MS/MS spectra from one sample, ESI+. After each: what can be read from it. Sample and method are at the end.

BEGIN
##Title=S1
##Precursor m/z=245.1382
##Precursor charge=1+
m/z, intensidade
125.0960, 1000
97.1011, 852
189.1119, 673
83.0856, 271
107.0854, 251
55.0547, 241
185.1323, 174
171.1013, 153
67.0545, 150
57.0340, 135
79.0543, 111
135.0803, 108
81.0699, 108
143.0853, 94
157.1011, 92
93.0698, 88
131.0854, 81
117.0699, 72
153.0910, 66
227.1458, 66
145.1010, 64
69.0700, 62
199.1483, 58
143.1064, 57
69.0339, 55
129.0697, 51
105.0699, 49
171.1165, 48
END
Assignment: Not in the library, but it fragments like Diethyl 2-methyl-3-oxosuccinate (CCOC(=O)C(=O)C(C)C(=O)OCC) offset by +42.0470 = +C3H6. Ion C12H21O5+, neutral C12H20O5. Treat the relationship as a lead only. tR 5.0 min.
Peaks: m/z 189.1119 C9H17O4+ (C3H4O lost) | m/z 171.1013 C9H15O3+ (C3H6O2 lost) | m/z 153.0910 C9H13O2+ (C3H8O3 lost) | m/z 135.0803 C9H11O+ (C3H10O4 lost) | m/z 125.0960 C8H13O+ (C4H8O4 lost) | m/z 107.0854 C8H11+ (C4H10O5 lost) | m/z 97.1011 C7H13+ (C5H8O5 lost) | m/z 93.0698 C7H9+ (C5H12O5 lost) | m/z 83.0856 C6H11+ (C6H10O5 lost) | m/z 81.0699 C6H9+ (C6H12O5 lost) | m/z 79.0543 C6H7+ (C6H14O5 lost) | m/z 69.0700 C5H9+ (C7H12O5 lost) | m/z 69.0339 C4H5O+ (C8H16O4 lost) | m/z 67.0545 C5H7+ (C7H14O5 lost) | m/z 57.0340 C3H5O+ (C9H16O4 lost) | m/z 55.0547 C4H7+ (C8H14O5 lost)

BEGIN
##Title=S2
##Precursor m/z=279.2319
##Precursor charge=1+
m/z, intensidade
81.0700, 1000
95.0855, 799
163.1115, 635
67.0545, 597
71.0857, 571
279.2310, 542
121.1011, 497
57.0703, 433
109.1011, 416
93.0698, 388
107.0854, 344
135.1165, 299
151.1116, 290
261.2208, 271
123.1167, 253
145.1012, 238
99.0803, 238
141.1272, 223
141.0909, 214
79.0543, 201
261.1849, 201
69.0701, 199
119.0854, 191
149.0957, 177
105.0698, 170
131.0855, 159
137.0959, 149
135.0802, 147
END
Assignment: Ion formula C18H31O2+; adduct and structure open. Estimated probability 1.00. tR 5.4 min.
Peaks: m/z 279.2310 C18H31O2+ (precursor) | m/z 261.2208 C18H29O+ (H2O lost) | m/z 163.1115 C11H15O+ (C7H16O lost) | m/z 151.1116 C10H15O+ (C8H16O lost) | m/z 149.0957 C10H13O+ (C8H18O lost) | m/z 145.1012 C11H13+ (C7H18O2 lost) | m/z 141.1272 C9H17O+ (C9H14O lost) | m/z 141.0909 C8H13O2+ (C10H18 lost) | m/z 137.0959 C9H13O+ (C9H18O lost) | m/z 135.1165 C10H15+ (C8H16O2 lost) | m/z 135.0802 C9H11O+ (C9H20O lost) | m/z 131.0855 C10H11+ (C8H20O2 lost) | m/z 123.1167 C9H15+ (C9H16O2 lost) | m/z 119.0854 C9H11+ (C9H20O2 lost) | m/z 109.1011 C8H13+ (C10H18O2 lost) | m/z 107.0854 C8H11+ (C10H20O2 lost) | m/z 105.0698 C8H9+ (C10H22O2 lost) | m/z 99.0803 C6H11O+ (C12H20O lost) | m/z 95.0855 C7H11+ (C11H20O2 lost) | m/z 93.0698 C7H9+ (C11H22O2 lost) | m/z 81.0700 C6H9+ (C12H22O2 lost) | m/z 79.0543 C6H7+ | m/z 71.0857 C5H11+ | m/z 69.0701 C5H9+ | m/z 67.0545 C5H7+ | m/z 57.0703 C4H9+

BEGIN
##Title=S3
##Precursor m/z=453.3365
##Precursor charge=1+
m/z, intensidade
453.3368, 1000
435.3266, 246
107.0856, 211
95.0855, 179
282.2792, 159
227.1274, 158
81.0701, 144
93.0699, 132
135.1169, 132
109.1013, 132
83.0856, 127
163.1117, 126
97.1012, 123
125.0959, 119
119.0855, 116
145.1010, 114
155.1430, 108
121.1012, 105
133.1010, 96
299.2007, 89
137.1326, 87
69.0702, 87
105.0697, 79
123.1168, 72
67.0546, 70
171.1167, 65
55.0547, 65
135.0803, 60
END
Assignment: Ion formula C30H45O3+; adduct and structure open. Estimated probability 0.99. tR 5.9 min.
Peaks: m/z 453.3368 C30H45O3+ (precursor) | m/z 435.3266 C30H43O2+ (H2O lost) | m/z 299.2007 C20H27O2+ (C10H18O lost) | m/z 171.1167 C13H15+ | m/z 163.1117 C11H15O+ | m/z 155.1430 C10H19O+ | m/z 145.1010 C11H13+ | m/z 137.1326 C10H17+ | m/z 135.1169 C10H15+ | m/z 135.0803 C9H11O+ | m/z 133.1010 C10H13+ | m/z 125.0959 C8H13O+ | m/z 123.1168 C9H15+ | m/z 119.0855 C9H11+ | m/z 109.1013 C8H13+ | m/z 107.0856 C8H11+ | m/z 105.0697 C8H9+ | m/z 97.1012 C7H13+ | m/z 95.0855 C7H11+ | m/z 93.0699 C7H9+ | m/z 83.0856 C6H11+ | m/z 81.0701 C6H9+ | m/z 69.0702 C5H9+ | m/z 67.0546 C5H7+ | m/z 55.0547 C4H7+

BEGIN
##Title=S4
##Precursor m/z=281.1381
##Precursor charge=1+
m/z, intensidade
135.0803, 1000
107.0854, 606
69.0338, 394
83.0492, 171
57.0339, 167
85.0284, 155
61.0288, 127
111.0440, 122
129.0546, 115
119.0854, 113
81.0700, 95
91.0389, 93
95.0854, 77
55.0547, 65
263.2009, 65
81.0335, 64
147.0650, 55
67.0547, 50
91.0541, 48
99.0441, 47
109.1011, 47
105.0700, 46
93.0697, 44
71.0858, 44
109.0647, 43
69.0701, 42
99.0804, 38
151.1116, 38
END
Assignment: Ion formula C15H21O5+; adduct and structure open. Estimated probability 1.00. tR 5.6 min.
Peaks: m/z 147.0650 C6H11O4+ (C9H10O lost) | m/z 135.0803 C9H11O+ (C6H10O4 lost) | m/z 129.0546 C6H9O3+ (C9H12O2 lost) | m/z 119.0854 C9H11+ (C6H10O5 lost) | m/z 111.0440 C6H7O2+ (C9H14O3 lost) | m/z 109.1011 C8H13+ (C7H8O5 lost) | m/z 109.0647 C7H9O+ (C8H12O4 lost) | m/z 107.0854 C8H11+ (C7H10O5 lost) | m/z 105.0700 C8H9+ (C7H12O5 lost) | m/z 99.0441 C5H7O2+ (C10H14O3 lost) | m/z 95.0854 C7H11+ (C8H10O5 lost) | m/z 93.0697 C7H9+ (C8H12O5 lost) | m/z 91.0541 C7H7+ (C8H14O5 lost) | m/z 91.0389 C3H7O3+ (C12H14O2 lost) | m/z 85.0284 C4H5O2+ (C11H16O3 lost) | m/z 83.0492 C5H7O+ (C10H14O4 lost) | m/z 81.0700 C6H9+ | m/z 81.0335 C5H5O+ | m/z 71.0858 C5H11+ | m/z 69.0701 C5H9+ | m/z 69.0338 C4H5O+ | m/z 67.0547 C5H7+ | m/z 61.0288 C2H5O2+ | m/z 57.0339 C3H5O+ | m/z 55.0547 C4H7+
Ranked candidates for C15H22O6 [M+H-H2O]+: 0.27 Cc1ccc(C2OC(CO)C(O)C(C(O)CO)O2)cc1C | 0.09 Cc1ccc(C2OCC(O)C(C(O)C(O)CO)O2)cc1C | 0.07 Cc1ccc(C2OCC(O)C(C(O)C(O)CO)O2)c(C)c1 | 0.57 not listed

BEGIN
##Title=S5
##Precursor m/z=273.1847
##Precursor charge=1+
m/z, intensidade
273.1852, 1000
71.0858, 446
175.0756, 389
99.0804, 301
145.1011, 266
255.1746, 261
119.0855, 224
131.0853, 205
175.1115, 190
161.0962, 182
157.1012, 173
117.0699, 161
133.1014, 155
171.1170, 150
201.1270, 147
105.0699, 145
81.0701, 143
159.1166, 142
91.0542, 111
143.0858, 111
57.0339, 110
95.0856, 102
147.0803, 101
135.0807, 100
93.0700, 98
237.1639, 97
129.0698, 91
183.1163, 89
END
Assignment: Ion formula C18H25O2+; adduct and structure open. Estimated probability 0.99. tR 5.9 min.
Peaks: m/z 273.1852 C18H25O2+ (precursor) | m/z 255.1746 C18H23O+ (H2O lost) | m/z 237.1639 C18H21+ (2 H2O lost) | m/z 201.1270 C14H17O+ (C4H8O lost) | m/z 183.1163 C14H15+ (C4H10O2 lost) | m/z 175.1115 C12H15O+ (C6H10O lost) | m/z 175.0756 C11H11O2+ (C7H14 lost) | m/z 171.1170 C13H15+ (C5H10O2 lost) | m/z 161.0962 C11H13O+ (C7H12O lost) | m/z 159.1166 C12H15+ (C6H10O2 lost) | m/z 157.1012 C12H13+ (C6H12O2 lost) | m/z 147.0803 C10H11O+ (C8H14O lost) | m/z 145.1011 C11H13+ (C7H12O2 lost) | m/z 143.0858 C11H11+ (C7H14O2 lost) | m/z 135.0807 C9H11O+ (C9H14O lost) | m/z 133.1014 C10H13+ (C8H12O2 lost) | m/z 131.0853 C10H11+ (C8H14O2 lost) | m/z 129.0698 C10H9+ (C8H16O2 lost) | m/z 119.0855 C9H11+ (C9H14O2 lost) | m/z 117.0699 C9H9+ (C9H16O2 lost) | m/z 105.0699 C8H9+ (C10H16O2 lost) | m/z 99.0804 C6H11O+ (C12H14O lost) | m/z 95.0856 C7H11+ (C11H14O2 lost) | m/z 93.0700 C7H9+ (C11H16O2 lost) | m/z 91.0542 C7H7+ (C11H18O2 lost) | m/z 81.0701 C6H9+ (C12H16O2 lost) | m/z 71.0858 C5H11+ | m/z 57.0339 C3H5O+

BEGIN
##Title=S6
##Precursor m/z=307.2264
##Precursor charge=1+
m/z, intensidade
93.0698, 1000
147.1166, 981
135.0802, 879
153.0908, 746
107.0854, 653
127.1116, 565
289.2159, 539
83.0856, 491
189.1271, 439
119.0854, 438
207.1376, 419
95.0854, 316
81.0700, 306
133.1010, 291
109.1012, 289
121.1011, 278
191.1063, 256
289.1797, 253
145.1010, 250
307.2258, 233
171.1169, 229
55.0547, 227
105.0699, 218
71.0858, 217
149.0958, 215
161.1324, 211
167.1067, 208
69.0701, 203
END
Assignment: Ion C19H31O3+, likely [M+H]+ of C19H30O3; structure open. Estimated probability 0.79. tR 5.3 min.
Peaks: m/z 307.2258 C19H31O3+ (precursor) | m/z 289.2159 C19H29O2+ (H2O lost) | m/z 207.1376 C13H19O2+ (C6H12O lost) | m/z 191.1063 C12H15O2+ (C7H16O lost) | m/z 189.1271 C13H17O+ (C6H14O2 lost) | m/z 167.1067 C10H15O2+ (C9H16O lost) | m/z 161.1324 C12H17+ (C7H14O3 lost) | m/z 153.0908 C9H13O2+ (C10H18O lost) | m/z 149.0958 C10H13O+ (C9H18O2 lost) | m/z 147.1166 C11H15+ (C8H16O3 lost) | m/z 145.1010 C11H13+ (C8H18O3 lost) | m/z 135.0802 C9H11O+ (C10H20O2 lost) | m/z 133.1010 C10H13+ (C9H18O3 lost) | m/z 127.1116 C8H15O+ (C11H16O2 lost) | m/z 119.0854 C9H11+ (C10H20O3 lost) | m/z 109.1012 C8H13+ (C11H18O3 lost) | m/z 107.0854 C8H11+ | m/z 105.0699 C8H9+ | m/z 95.0854 C7H11+ | m/z 93.0698 C7H9+ | m/z 83.0856 C6H11+ | m/z 81.0700 C6H9+ | m/z 71.0858 C5H11+ | m/z 69.0701 C5H9+ | m/z 55.0547 C4H7+

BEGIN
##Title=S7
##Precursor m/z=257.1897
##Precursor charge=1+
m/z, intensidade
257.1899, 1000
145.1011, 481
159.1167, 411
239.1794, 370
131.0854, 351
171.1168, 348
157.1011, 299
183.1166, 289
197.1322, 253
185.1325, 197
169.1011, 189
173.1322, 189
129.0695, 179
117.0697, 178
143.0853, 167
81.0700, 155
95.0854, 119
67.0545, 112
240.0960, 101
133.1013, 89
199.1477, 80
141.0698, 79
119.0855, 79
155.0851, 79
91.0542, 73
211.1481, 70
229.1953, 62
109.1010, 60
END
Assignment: Ion formula C18H25O+; adduct and structure open. Estimated probability 1.00. tR 5.4 min.
Peaks: m/z 257.1899 C18H25O+ (precursor) | m/z 239.1794 C18H23+ (H2O lost) | m/z 229.1953 C17H25+ (CO lost) | m/z 211.1481 C16H19+ (C2H6O lost) | m/z 199.1477 C15H19+ (C3H6O lost) | m/z 197.1322 C15H17+ (C3H8O lost) | m/z 185.1325 C14H17+ (C4H8O lost) | m/z 183.1166 C14H15+ (C4H10O lost) | m/z 173.1322 C13H17+ (C5H8O lost) | m/z 171.1168 C13H15+ (C5H10O lost) | m/z 169.1011 C13H13+ (C5H12O lost) | m/z 159.1167 C12H15+ (C6H10O lost) | m/z 157.1011 C12H13+ (C6H12O lost) | m/z 155.0851 C12H11+ (C6H14O lost) | m/z 145.1011 C11H13+ (C7H12O lost) | m/z 143.0853 C11H11+ (C7H14O lost) | m/z 141.0698 C11H9+ (C7H16O lost) | m/z 133.1013 C10H13+ (C8H12O lost) | m/z 131.0854 C10H11+ (C8H14O lost) | m/z 129.0695 C10H9+ (C8H16O lost) | m/z 119.0855 C9H11+ (C9H14O lost) | m/z 117.0697 C9H9+ (C9H16O lost) | m/z 109.1010 C8H13+ (C10H12O lost) | m/z 95.0854 C7H11+ (C11H14O lost) | m/z 91.0542 C7H7+ (C11H18O lost) | m/z 81.0700 C6H9+ (C12H16O lost) | m/z 67.0545 C5H7+ (C13H18O lost)

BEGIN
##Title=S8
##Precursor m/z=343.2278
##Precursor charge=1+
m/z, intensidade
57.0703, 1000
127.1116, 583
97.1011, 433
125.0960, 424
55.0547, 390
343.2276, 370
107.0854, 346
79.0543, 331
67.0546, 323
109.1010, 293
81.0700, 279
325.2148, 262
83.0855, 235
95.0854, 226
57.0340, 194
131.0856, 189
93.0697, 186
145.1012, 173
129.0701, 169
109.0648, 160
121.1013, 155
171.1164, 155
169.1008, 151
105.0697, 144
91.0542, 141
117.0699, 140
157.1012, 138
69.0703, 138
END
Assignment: Ion formula C22H31O3+; adduct and structure open. Estimated probability 0.97. tR 5.7 min.
Peaks: m/z 343.2276 C22H31O3+ (precursor) | m/z 171.1164 C13H15+ (C9H16O3 lost) | m/z 169.1008 C13H13+ (C9H18O3 lost) | m/z 157.1012 C12H13+ (C10H18O3 lost) | m/z 145.1012 C11H13+ (C11H18O3 lost) | m/z 131.0856 C10H11+ | m/z 129.0701 C10H9+ | m/z 127.1116 C8H15O+ | m/z 125.0960 C8H13O+ | m/z 117.0699 C9H9+ | m/z 109.1010 C8H13+ | m/z 109.0648 C7H9O+ | m/z 107.0854 C8H11+ | m/z 105.0697 C8H9+ | m/z 97.1011 C7H13+ | m/z 95.0854 C7H11+ | m/z 93.0697 C7H9+ | m/z 91.0542 C7H7+ | m/z 83.0855 C6H11+ | m/z 81.0700 C6H9+ | m/z 79.0543 C6H7+ | m/z 69.0703 C5H9+ | m/z 67.0546 C5H7+ | m/z 57.0703 C4H9+ | m/z 57.0340 C3H5O+ | m/z 55.0547 C4H7+

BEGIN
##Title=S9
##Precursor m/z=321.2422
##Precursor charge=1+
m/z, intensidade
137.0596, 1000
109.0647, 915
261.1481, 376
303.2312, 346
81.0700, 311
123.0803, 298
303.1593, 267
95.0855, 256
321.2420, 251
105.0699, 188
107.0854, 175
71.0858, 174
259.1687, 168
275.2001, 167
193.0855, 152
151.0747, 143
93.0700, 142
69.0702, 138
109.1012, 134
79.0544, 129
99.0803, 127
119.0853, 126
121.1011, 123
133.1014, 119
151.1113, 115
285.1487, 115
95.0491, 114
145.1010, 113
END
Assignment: Ion formula C20H33O3+; adduct and structure open. Estimated probability 1.00. tR 5.3 min.
Peaks: m/z 321.2420 C20H33O3+ (precursor) | m/z 303.2312 C20H31O2+ (H2O lost) | m/z 275.2001 C18H27O2+ (C2H6O lost) | m/z 259.1687 C17H23O2+ (C3H10O lost) | m/z 193.0855 C11H13O3+ (C9H20 lost) | m/z 151.1113 C10H15O+ (C10H18O2 lost) | m/z 151.0747 C9H11O2+ (C11H22O lost) | m/z 145.1010 C11H13+ (C9H20O3 lost) | m/z 137.0596 C8H9O2+ (C12H24O lost) | m/z 133.1014 C10H13+ (C10H20O3 lost) | m/z 123.0803 C8H11O+ (C12H22O2 lost) | m/z 119.0853 C9H11+ | m/z 109.1012 C8H13+ | m/z 109.0647 C7H9O+ | m/z 107.0854 C8H11+ | m/z 105.0699 C8H9+ | m/z 99.0803 C6H11O+ | m/z 95.0855 C7H11+ | m/z 95.0491 C6H7O+ | m/z 93.0700 C7H9+ | m/z 81.0700 C6H9+ | m/z 79.0544 C6H7+ | m/z 71.0858 C5H11+ | m/z 69.0702 C5H9+

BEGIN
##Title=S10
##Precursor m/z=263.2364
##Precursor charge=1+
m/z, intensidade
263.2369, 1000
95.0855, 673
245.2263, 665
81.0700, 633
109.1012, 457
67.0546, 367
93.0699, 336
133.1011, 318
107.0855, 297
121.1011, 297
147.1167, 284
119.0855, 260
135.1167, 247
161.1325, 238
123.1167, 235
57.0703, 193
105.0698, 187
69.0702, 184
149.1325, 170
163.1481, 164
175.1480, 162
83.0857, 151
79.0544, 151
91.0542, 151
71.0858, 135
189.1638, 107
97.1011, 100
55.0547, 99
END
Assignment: Ion formula C18H31O+; adduct and structure open. Likely class: Fatty Acyls. Estimated probability 1.00. tR 5.9 min.
Peaks: m/z 263.2369 C18H31O+ (precursor) | m/z 245.2263 C18H29+ (H2O lost) | m/z 189.1638 C14H21+ (C4H10O lost) | m/z 175.1480 C13H19+ (C5H12O lost) | m/z 163.1481 C12H19+ (C6H12O lost) | m/z 161.1325 C12H17+ (C6H14O lost) | m/z 149.1325 C11H17+ (C7H14O lost) | m/z 147.1167 C11H15+ (C7H16O lost) | m/z 135.1167 C10H15+ (C8H16O lost) | m/z 133.1011 C10H13+ (C8H18O lost) | m/z 123.1167 C9H15+ (C9H16O lost) | m/z 119.0855 C9H11+ (C9H20O lost) | m/z 109.1012 C8H13+ (C10H18O lost) | m/z 107.0855 C8H11+ (C10H20O lost) | m/z 105.0698 C8H9+ (C10H22O lost) | m/z 97.1011 C7H13+ (C11H18O lost) | m/z 95.0855 C7H11+ (C11H20O lost) | m/z 93.0699 C7H9+ (C11H22O lost) | m/z 91.0542 C7H7+ (C11H24O lost) | m/z 83.0857 C6H11+ (C12H20O lost) | m/z 81.0700 C6H9+ (C12H22O lost) | m/z 79.0544 C6H7+ (C12H24O lost) | m/z 71.0858 C5H11+ (C13H20O lost) | m/z 69.0702 C5H9+ (C13H22O lost) | m/z 67.0546 C5H7+ (C13H24O lost) | m/z 57.0703 C4H9+ | m/z 55.0547 C4H7+

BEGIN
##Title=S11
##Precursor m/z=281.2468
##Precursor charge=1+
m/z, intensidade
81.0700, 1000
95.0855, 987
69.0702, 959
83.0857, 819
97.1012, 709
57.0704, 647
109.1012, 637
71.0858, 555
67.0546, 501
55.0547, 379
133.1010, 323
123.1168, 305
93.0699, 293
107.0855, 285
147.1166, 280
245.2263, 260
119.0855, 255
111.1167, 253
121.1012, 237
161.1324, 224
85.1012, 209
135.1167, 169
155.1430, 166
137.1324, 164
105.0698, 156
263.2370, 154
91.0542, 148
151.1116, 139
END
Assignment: Ion formula C18H33O2+; adduct and structure open. Likely class: Fatty Acyls. Estimated probability 1.00. tR 5.9 min.
Peaks: m/z 263.2370 C18H31O+ (H2O lost) | m/z 245.2263 C18H29+ (2 H2O lost) | m/z 155.1430 C10H19O+ (C8H14O lost) | m/z 151.1116 C10H15O+ (C8H18O lost) | m/z 147.1166 C11H15+ (C7H18O2 lost) | m/z 137.1324 C10H17+ (C8H16O2 lost) | m/z 135.1167 C10H15+ (C8H18O2 lost) | m/z 133.1010 C10H13+ (C8H20O2 lost) | m/z 123.1168 C9H15+ (C9H18O2 lost) | m/z 119.0855 C9H11+ (C9H22O2 lost) | m/z 111.1167 C8H15+ (C10H18O2 lost) | m/z 109.1012 C8H13+ (C10H20O2 lost) | m/z 107.0855 C8H11+ (C10H22O2 lost) | m/z 105.0698 C8H9+ (C10H24O2 lost) | m/z 97.1012 C7H13+ (C11H20O2 lost) | m/z 95.0855 C7H11+ (C11H22O2 lost) | m/z 93.0699 C7H9+ (C11H24O2 lost) | m/z 91.0542 C7H7+ (C11H26O2 lost) | m/z 85.1012 C6H13+ (C12H20O2 lost) | m/z 83.0857 C6H11+ (C12H22O2 lost) | m/z 81.0700 C6H9+ | m/z 71.0858 C5H11+ | m/z 69.0702 C5H9+ | m/z 67.0546 C5H7+ | m/z 57.0704 C4H9+ | m/z 55.0547 C4H7+

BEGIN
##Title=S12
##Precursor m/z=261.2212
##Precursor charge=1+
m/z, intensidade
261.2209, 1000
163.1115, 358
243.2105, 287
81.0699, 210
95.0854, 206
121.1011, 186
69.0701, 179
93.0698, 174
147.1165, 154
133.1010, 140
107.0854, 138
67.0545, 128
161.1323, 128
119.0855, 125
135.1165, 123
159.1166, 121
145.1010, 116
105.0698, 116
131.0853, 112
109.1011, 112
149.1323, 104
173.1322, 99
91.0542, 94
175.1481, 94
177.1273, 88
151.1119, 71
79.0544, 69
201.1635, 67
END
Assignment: Ion formula C18H29O+; adduct and structure open. Estimated probability 1.00. tR 5.3 min.
Peaks: m/z 261.2209 C18H29O+ (precursor) | m/z 243.2105 C18H27+ (H2O lost) | m/z 201.1635 C15H21+ (C3H8O lost) | m/z 177.1273 C12H17O+ (C6H12 lost) | m/z 175.1481 C13H19+ (C5H10O lost) | m/z 173.1322 C13H17+ (C5H12O lost) | m/z 163.1115 C11H15O+ (C7H14 lost) | m/z 161.1323 C12H17+ (C6H12O lost) | m/z 159.1166 C12H15+ (C6H14O lost) | m/z 151.1119 C10H15O+ (C8H14 lost) | m/z 149.1323 C11H17+ (C7H12O lost) | m/z 147.1165 C11H15+ (C7H14O lost) | m/z 145.1010 C11H13+ (C7H16O lost) | m/z 135.1165 C10H15+ (C8H14O lost) | m/z 133.1010 C10H13+ (C8H16O lost) | m/z 131.0853 C10H11+ (C8H18O lost) | m/z 119.0855 C9H11+ (C9H18O lost) | m/z 109.1011 C8H13+ (C10H16O lost) | m/z 107.0854 C8H11+ (C10H18O lost) | m/z 105.0698 C8H9+ (C10H20O lost) | m/z 95.0854 C7H11+ (C11H18O lost) | m/z 93.0698 C7H9+ (C11H20O lost) | m/z 91.0542 C7H7+ (C11H22O lost) | m/z 81.0699 C6H9+ (C12H20O lost) | m/z 79.0544 C6H7+ (C12H22O lost) | m/z 69.0701 C5H9+ (C13H20O lost) | m/z 67.0545 C5H7+ (C13H22O lost)

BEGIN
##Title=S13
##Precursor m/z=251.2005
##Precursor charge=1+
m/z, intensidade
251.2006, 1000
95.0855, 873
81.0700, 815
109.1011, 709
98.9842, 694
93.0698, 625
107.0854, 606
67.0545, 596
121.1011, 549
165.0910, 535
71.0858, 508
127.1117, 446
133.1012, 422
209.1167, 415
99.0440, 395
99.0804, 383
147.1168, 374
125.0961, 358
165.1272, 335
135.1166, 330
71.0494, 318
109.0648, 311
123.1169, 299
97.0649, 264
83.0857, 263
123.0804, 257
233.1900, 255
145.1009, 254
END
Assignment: Ion formula C16H27O2+; adduct and structure open. Estimated probability 1.00. tR 5.3 min.
Peaks: m/z 251.2006 C16H27O2+ (precursor) | m/z 233.1900 C16H25O+ (H2O lost) | m/z 165.1272 C11H17O+ (C5H10O lost) | m/z 165.0910 C10H13O2+ (C6H14 lost) | m/z 147.1168 C11H15+ (C5H12O2 lost) | m/z 135.1166 C10H15+ (C6H12O2 lost) | m/z 133.1012 C10H13+ (C6H14O2 lost) | m/z 127.1117 C8H15O+ (C8H12O lost) | m/z 125.0961 C8H13O+ (C8H14O lost) | m/z 123.1169 C9H15+ (C7H12O2 lost) | m/z 123.0804 C8H11O+ (C8H16O lost) | m/z 109.1011 C8H13+ (C8H14O2 lost) | m/z 109.0648 C7H9O+ (C9H18O lost) | m/z 107.0854 C8H11+ (C8H16O2 lost) | m/z 99.0804 C6H11O+ (C10H16O lost) | m/z 99.0440 C5H7O2+ (C11H20 lost) | m/z 97.0649 C6H9O+ (C10H18O lost) | m/z 95.0855 C7H11+ (C9H16O2 lost) | m/z 93.0698 C7H9+ (C9H18O2 lost) | m/z 83.0857 C6H11+ (C10H16O2 lost) | m/z 81.0700 C6H9+ (C10H18O2 lost) | m/z 71.0858 C5H11+ (C11H16O2 lost) | m/z 71.0494 C4H7O+ (C12H20O lost) | m/z 67.0545 C5H7+ (C11H20O2 lost)

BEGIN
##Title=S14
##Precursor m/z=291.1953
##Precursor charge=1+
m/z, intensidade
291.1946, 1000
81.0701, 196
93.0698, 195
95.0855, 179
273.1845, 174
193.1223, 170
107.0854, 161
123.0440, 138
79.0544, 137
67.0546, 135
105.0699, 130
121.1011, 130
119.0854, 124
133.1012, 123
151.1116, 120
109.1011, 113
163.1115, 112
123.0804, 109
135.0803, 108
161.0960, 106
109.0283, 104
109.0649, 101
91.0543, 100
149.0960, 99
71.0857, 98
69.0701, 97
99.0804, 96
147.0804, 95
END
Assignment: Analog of FA 18:4; mass difference +13.9793, +O -H2. Likely C18H26O3, observed as [M+H]+. Likely change: CH2 oxidized to a carbonyl. The formula is firmer than the structure. tR 5.5 min.
Peaks: m/z 291.1946 C18H27O3+ (precursor) | m/z 273.1845 C18H25O2+ (H2O lost) | m/z 193.1223 C12H17O2+ (C6H10O lost) | m/z 163.1115 C11H15O+ (C7H12O2 lost) | m/z 161.0960 C11H13O+ (C7H14O2 lost) | m/z 151.1116 C10H15O+ (C8H12O2 lost) | m/z 149.0960 C10H13O+ (C8H14O2 lost) | m/z 147.0804 C10H11O+ (C8H16O2 lost) | m/z 135.0803 C9H11O+ (C9H16O2 lost) | m/z 133.1012 C10H13+ (C8H14O3 lost) | m/z 123.0804 C8H11O+ (C10H16O2 lost) | m/z 123.0440 C7H7O2+ (C11H20O lost) | m/z 119.0854 C9H11+ (C9H16O3 lost) | m/z 109.1011 C8H13+ (C10H14O3 lost) | m/z 109.0649 C7H9O+ (C11H18O2 lost) | m/z 109.0283 C6H5O2+ (C12H22O lost) | m/z 107.0854 C8H11+ (C10H16O3 lost) | m/z 105.0699 C8H9+ (C10H18O3 lost) | m/z 99.0804 C6H11O+ (C12H16O2 lost) | m/z 95.0855 C7H11+ (C11H16O3 lost) | m/z 93.0698 C7H9+ (C11H18O3 lost) | m/z 91.0543 C7H7+ | m/z 81.0701 C6H9+ | m/z 79.0544 C6H7+ | m/z 71.0857 C5H11+ | m/z 69.0701 C5H9+ | m/z 67.0546 C5H7+

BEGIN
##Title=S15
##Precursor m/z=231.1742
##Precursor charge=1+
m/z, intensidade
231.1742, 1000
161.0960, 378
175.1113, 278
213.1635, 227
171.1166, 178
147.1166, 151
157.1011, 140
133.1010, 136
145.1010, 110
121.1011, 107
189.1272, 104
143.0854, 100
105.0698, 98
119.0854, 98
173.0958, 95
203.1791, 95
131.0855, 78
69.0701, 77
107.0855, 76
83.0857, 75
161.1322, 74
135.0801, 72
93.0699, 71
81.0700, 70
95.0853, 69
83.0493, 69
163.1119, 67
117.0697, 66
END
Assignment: Ion formula C16H23O+; adduct and structure open. Estimated probability 1.00. tR 5.0 min.
Peaks: m/z 231.1742 C16H23O+ (precursor) | m/z 213.1635 C16H21+ (H2O lost) | m/z 203.1791 C15H23+ (CO lost) | m/z 189.1272 C13H17O+ (C3H6 lost) | m/z 175.1113 C12H15O+ (C4H8 lost) | m/z 173.0958 C12H13O+ (C4H10 lost) | m/z 171.1166 C13H15+ (C3H8O lost) | m/z 163.1119 C11H15O+ (C5H8 lost) | m/z 161.1322 C12H17+ (C4H6O lost) | m/z 161.0960 C11H13O+ (C5H10 lost) | m/z 157.1011 C12H13+ (C4H10O lost) | m/z 147.1166 C11H15+ (C5H8O lost) | m/z 145.1010 C11H13+ (C5H10O lost) | m/z 143.0854 C11H11+ (C5H12O lost) | m/z 135.0801 C9H11O+ (C7H12 lost) | m/z 133.1010 C10H13+ (C6H10O lost) | m/z 131.0855 C10H11+ (C6H12O lost) | m/z 119.0854 C9H11+ (C7H12O lost) | m/z 117.0697 C9H9+ (C7H14O lost) | m/z 107.0855 C8H11+ (C8H12O lost) | m/z 105.0698 C8H9+ (C8H14O lost) | m/z 95.0853 C7H11+ (C9H12O lost) | m/z 93.0699 C7H9+ (C9H14O lost) | m/z 83.0857 C6H11+ (C10H12O lost) | m/z 83.0493 C5H7O+ (C11H16 lost) | m/z 81.0700 C6H9+ (C10H14O lost) | m/z 69.0701 C5H9+ (C11H14O lost)

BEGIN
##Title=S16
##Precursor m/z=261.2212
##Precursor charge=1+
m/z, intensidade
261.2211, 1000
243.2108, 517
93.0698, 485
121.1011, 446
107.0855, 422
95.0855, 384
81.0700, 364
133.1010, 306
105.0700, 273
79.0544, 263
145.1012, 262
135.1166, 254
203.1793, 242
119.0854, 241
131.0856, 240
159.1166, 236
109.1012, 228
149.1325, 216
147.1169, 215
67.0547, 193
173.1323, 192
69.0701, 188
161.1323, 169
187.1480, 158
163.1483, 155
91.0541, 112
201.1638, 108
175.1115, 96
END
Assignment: Ion formula C18H29O+; adduct and structure open. Estimated probability 1.00. tR 5.9 min.
Peaks: m/z 261.2211 C18H29O+ (precursor) | m/z 243.2108 C18H27+ (H2O lost) | m/z 203.1793 C15H23+ (C3H6O lost) | m/z 201.1638 C15H21+ (C3H8O lost) | m/z 187.1480 C14H19+ (C4H10O lost) | m/z 175.1115 C12H15O+ (C6H14 lost) | m/z 173.1323 C13H17+ (C5H12O lost) | m/z 163.1483 C12H19+ (C6H10O lost) | m/z 161.1323 C12H17+ (C6H12O lost) | m/z 159.1166 C12H15+ (C6H14O lost) | m/z 149.1325 C11H17+ (C7H12O lost) | m/z 147.1169 C11H15+ (C7H14O lost) | m/z 145.1012 C11H13+ (C7H16O lost) | m/z 135.1166 C10H15+ (C8H14O lost) | m/z 133.1010 C10H13+ (C8H16O lost) | m/z 131.0856 C10H11+ (C8H18O lost) | m/z 119.0854 C9H11+ (C9H18O lost) | m/z 109.1012 C8H13+ (C10H16O lost) | m/z 107.0855 C8H11+ (C10H18O lost) | m/z 105.0700 C8H9+ (C10H20O lost) | m/z 95.0855 C7H11+ (C11H18O lost) | m/z 93.0698 C7H9+ (C11H20O lost) | m/z 91.0541 C7H7+ (C11H22O lost) | m/z 81.0700 C6H9+ (C12H20O lost) | m/z 79.0544 C6H7+ (C12H22O lost) | m/z 69.0701 C5H9+ (C13H20O lost) | m/z 67.0547 C5H7+ (C13H22O lost)

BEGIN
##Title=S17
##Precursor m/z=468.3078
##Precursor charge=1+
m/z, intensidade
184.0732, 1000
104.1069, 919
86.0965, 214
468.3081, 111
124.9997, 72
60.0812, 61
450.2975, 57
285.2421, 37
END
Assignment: Fragments are those of a lysophosphatidylcholine. Mass fits LPC 14:0, C22H46NO7P, as [M+H]+. Branching and the place of the chain on the backbone are not determined. tR 5.6 min.
Peaks: m/z 468.3081 C22H47NO7P+ (precursor) | m/z 450.2975 C22H45NO6P+ (H2O lost) | m/z 184.0732 C5H15NO4P+ | m/z 124.9997 C2H6O4P+ | m/z 104.1069 C5H14NO+ | m/z 86.0965 C5H12N+ | m/z 60.0812 C3H10N+

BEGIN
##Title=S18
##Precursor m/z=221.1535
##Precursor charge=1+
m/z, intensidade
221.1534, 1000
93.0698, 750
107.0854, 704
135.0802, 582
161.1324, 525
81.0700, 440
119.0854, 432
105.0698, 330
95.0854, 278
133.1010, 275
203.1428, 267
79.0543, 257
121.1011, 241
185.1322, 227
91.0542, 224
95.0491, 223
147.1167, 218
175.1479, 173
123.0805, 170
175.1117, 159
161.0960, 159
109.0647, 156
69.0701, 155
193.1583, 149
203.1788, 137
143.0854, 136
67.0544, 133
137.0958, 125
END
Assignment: Ion formula C14H21O2+; adduct and structure open. Estimated probability 1.00. tR 5.0 min.
Peaks: m/z 221.1534 C14H21O2+ (precursor) | m/z 203.1428 C14H19O+ (H2O lost) | m/z 193.1583 C13H21O+ (CO lost) | m/z 185.1322 C14H17+ (2 H2O lost) | m/z 175.1479 C13H19+ (CH2O2 lost) | m/z 175.1117 C12H15O+ (C2H6O lost) | m/z 161.1324 C12H17+ (C2H4O2 lost) | m/z 161.0960 C11H13O+ (C3H8O lost) | m/z 147.1167 C11H15+ (C3H6O2 lost) | m/z 143.0854 C11H11+ (C3H10O2 lost) | m/z 137.0958 C9H13O+ (C5H8O lost) | m/z 135.0802 C9H11O+ (C5H10O lost) | m/z 133.1010 C10H13+ (C4H8O2 lost) | m/z 123.0805 C8H11O+ (C6H10O lost) | m/z 119.0854 C9H11+ (C5H10O2 lost) | m/z 109.0647 C7H9O+ (C7H12O lost) | m/z 107.0854 C8H11+ (C6H10O2 lost) | m/z 105.0698 C8H9+ (C6H12O2 lost) | m/z 95.0854 C7H11+ (C7H10O2 lost) | m/z 95.0491 C6H7O+ (C8H14O lost) | m/z 93.0698 C7H9+ (C7H12O2 lost) | m/z 91.0542 C7H7+ (C7H14O2 lost) | m/z 81.0700 C6H9+ (C8H12O2 lost) | m/z 79.0543 C6H7+ (C8H14O2 lost) | m/z 69.0701 C5H9+ (C9H12O2 lost) | m/z 67.0544 C5H7+ (C9H14O2 lost)

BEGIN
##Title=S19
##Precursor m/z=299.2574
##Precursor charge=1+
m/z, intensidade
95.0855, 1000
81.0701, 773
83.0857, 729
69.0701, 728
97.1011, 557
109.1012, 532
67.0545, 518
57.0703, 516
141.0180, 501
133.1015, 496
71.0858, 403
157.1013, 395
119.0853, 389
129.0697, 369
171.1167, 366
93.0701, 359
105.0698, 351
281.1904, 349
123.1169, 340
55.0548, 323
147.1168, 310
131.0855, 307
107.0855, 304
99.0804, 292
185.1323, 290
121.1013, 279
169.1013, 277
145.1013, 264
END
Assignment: Ion formula C18H35O3+; adduct and structure open. Estimated probability 0.98. tR 5.9 min.
Peaks: m/z 147.1168 C11H15+ (C7H20O3 lost) | m/z 145.1013 C11H13+ (C7H22O3 lost) | m/z 133.1015 C10H13+ (C8H22O3 lost) | m/z 131.0855 C10H11+ (C8H24O3 lost) | m/z 123.1169 C9H15+ (C9H20O3 lost) | m/z 119.0853 C9H11+ (C9H24O3 lost) | m/z 109.1012 C8H13+ (C10H22O3 lost) | m/z 107.0855 C8H11+ (C10H24O3 lost) | m/z 105.0698 C8H9+ (C10H26O3 lost) | m/z 99.0804 C6H11O+ | m/z 97.1011 C7H13+ | m/z 95.0855 C7H11+ | m/z 93.0701 C7H9+ | m/z 83.0857 C6H11+ | m/z 81.0701 C6H9+ | m/z 71.0858 C5H11+ | m/z 69.0701 C5H9+ | m/z 67.0545 C5H7+ | m/z 57.0703 C4H9+ | m/z 55.0548 C4H7+
Ranked candidates for C18H34O3 [M+H]+: 0.05 FA 18:1+1O, CCCCCCCCC1OC1CCCCCCCC(=O)O | 0.95 not listed

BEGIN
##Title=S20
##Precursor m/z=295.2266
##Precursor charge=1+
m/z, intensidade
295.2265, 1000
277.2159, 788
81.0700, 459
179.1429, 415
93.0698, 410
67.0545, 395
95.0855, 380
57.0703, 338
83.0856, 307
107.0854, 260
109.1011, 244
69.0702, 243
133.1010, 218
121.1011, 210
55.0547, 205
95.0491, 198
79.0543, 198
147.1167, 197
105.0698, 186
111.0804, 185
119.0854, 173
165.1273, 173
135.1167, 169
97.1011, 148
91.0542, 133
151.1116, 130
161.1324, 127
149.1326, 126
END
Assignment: Ion C18H31O3+, likely [M+H]+ of C18H30O3; structure open. Estimated probability 0.88. tR 5.7 min.
Peaks: m/z 295.2265 C18H31O3+ (precursor) | m/z 277.2159 C18H29O2+ (H2O lost) | m/z 179.1429 C12H19O+ (C6H12O2 lost) | m/z 165.1273 C11H17O+ (C7H14O2 lost) | m/z 161.1324 C12H17+ (C6H14O3 lost) | m/z 151.1116 C10H15O+ (C8H16O2 lost) | m/z 149.1326 C11H17+ (C7H14O3 lost) | m/z 147.1167 C11H15+ (C7H16O3 lost) | m/z 135.1167 C10H15+ (C8H16O3 lost) | m/z 133.1010 C10H13+ (C8H18O3 lost) | m/z 119.0854 C9H11+ (C9H20O3 lost) | m/z 111.0804 C7H11O+ (C11H20O2 lost) | m/z 109.1011 C8H13+ (C10H18O3 lost) | m/z 107.0854 C8H11+ (C10H20O3 lost) | m/z 105.0698 C8H9+ (C10H22O3 lost) | m/z 97.1011 C7H13+ (C11H18O3 lost) | m/z 95.0855 C7H11+ | m/z 95.0491 C6H7O+ | m/z 93.0698 C7H9+ | m/z 91.0542 C7H7+ | m/z 83.0856 C6H11+ | m/z 81.0700 C6H9+ | m/z 79.0543 C6H7+ | m/z 69.0702 C5H9+ | m/z 67.0545 C5H7+ | m/z 57.0703 C4H9+ | m/z 55.0547 C4H7+

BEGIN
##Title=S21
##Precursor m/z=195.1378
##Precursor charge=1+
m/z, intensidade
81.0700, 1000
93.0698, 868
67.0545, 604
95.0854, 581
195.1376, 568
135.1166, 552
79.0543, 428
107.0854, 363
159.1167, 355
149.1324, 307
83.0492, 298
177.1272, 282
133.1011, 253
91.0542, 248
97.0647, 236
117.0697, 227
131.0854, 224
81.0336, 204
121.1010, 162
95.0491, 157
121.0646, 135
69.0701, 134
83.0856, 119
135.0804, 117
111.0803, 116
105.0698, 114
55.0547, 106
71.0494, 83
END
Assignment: Ion formula C12H19O2+; adduct and structure open. Estimated probability 1.00. tR 5.6 min.
Peaks: m/z 195.1376 C12H19O2+ (precursor) | m/z 177.1272 C12H17O+ (H2O lost) | m/z 159.1167 C12H15+ (2 H2O lost) | m/z 149.1324 C11H17+ (CH2O2 lost) | m/z 135.1166 C10H15+ (C2H4O2 lost) | m/z 135.0804 C9H11O+ (C3H8O lost) | m/z 133.1011 C10H13+ (C2H6O2 lost) | m/z 131.0854 C10H11+ (C2H8O2 lost) | m/z 121.0646 C8H9O+ (C4H10O lost) | m/z 117.0697 C9H9+ (C3H10O2 lost) | m/z 111.0803 C7H11O+ (C5H8O lost) | m/z 107.0854 C8H11+ (C4H8O2 lost) | m/z 105.0698 C8H9+ (C4H10O2 lost) | m/z 97.0647 C6H9O+ (C6H10O lost) | m/z 95.0854 C7H11+ (C5H8O2 lost) | m/z 95.0491 C6H7O+ (C6H12O lost) | m/z 93.0698 C7H9+ (C5H10O2 lost) | m/z 91.0542 C7H7+ (C5H12O2 lost) | m/z 83.0856 C6H11+ (C6H8O2 lost) | m/z 83.0492 C5H7O+ (C7H12O lost) | m/z 81.0700 C6H9+ (C6H10O2 lost) | m/z 81.0336 C5H5O+ (C7H14O lost) | m/z 79.0543 C6H7+ (C6H12O2 lost) | m/z 71.0494 C4H7O+ (C8H12O lost) | m/z 69.0701 C5H9+ (C7H10O2 lost) | m/z 67.0545 C5H7+ (C7H12O2 lost) | m/z 55.0547 C4H7+ (C8H12O2 lost)

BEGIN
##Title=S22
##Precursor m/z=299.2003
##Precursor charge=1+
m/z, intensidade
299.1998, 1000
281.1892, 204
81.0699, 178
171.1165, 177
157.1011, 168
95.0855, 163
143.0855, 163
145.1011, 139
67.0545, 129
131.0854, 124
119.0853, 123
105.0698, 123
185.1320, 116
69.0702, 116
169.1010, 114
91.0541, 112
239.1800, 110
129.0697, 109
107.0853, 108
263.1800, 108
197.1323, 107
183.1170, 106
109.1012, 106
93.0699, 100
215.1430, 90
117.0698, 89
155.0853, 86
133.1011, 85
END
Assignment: Ion formula C20H27O2+; adduct and structure open. Estimated probability 1.00. tR 5.6 min.
Peaks: m/z 299.1998 C20H27O2+ (precursor) | m/z 281.1892 C20H25O+ (H2O lost) | m/z 263.1800 C20H23+ (2 H2O lost) | m/z 239.1800 C18H23+ (C2H4O2 lost) | m/z 215.1430 C15H19O+ (C5H8O lost) | m/z 197.1323 C15H17+ (C5H10O2 lost) | m/z 185.1320 C14H17+ (C6H10O2 lost) | m/z 183.1170 C14H15+ (C6H12O2 lost) | m/z 171.1165 C13H15+ (C7H12O2 lost) | m/z 169.1010 C13H13+ (C7H14O2 lost) | m/z 157.1011 C12H13+ (C8H14O2 lost) | m/z 155.0853 C12H11+ (C8H16O2 lost) | m/z 145.1011 C11H13+ (C9H14O2 lost) | m/z 143.0855 C11H11+ (C9H16O2 lost) | m/z 133.1011 C10H13+ (C10H14O2 lost) | m/z 131.0854 C10H11+ (C10H16O2 lost) | m/z 129.0697 C10H9+ (C10H18O2 lost) | m/z 119.0853 C9H11+ (C11H16O2 lost) | m/z 117.0698 C9H9+ (C11H18O2 lost) | m/z 109.1012 C8H13+ (C12H14O2 lost) | m/z 107.0853 C8H11+ (C12H16O2 lost) | m/z 105.0698 C8H9+ (C12H18O2 lost) | m/z 95.0855 C7H11+ | m/z 93.0699 C7H9+ | m/z 91.0541 C7H7+ | m/z 81.0699 C6H9+ | m/z 69.0702 C5H9+ | m/z 67.0545 C5H7+

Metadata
Source given for the study: environmental samples
Instrument: Q Exactive
Study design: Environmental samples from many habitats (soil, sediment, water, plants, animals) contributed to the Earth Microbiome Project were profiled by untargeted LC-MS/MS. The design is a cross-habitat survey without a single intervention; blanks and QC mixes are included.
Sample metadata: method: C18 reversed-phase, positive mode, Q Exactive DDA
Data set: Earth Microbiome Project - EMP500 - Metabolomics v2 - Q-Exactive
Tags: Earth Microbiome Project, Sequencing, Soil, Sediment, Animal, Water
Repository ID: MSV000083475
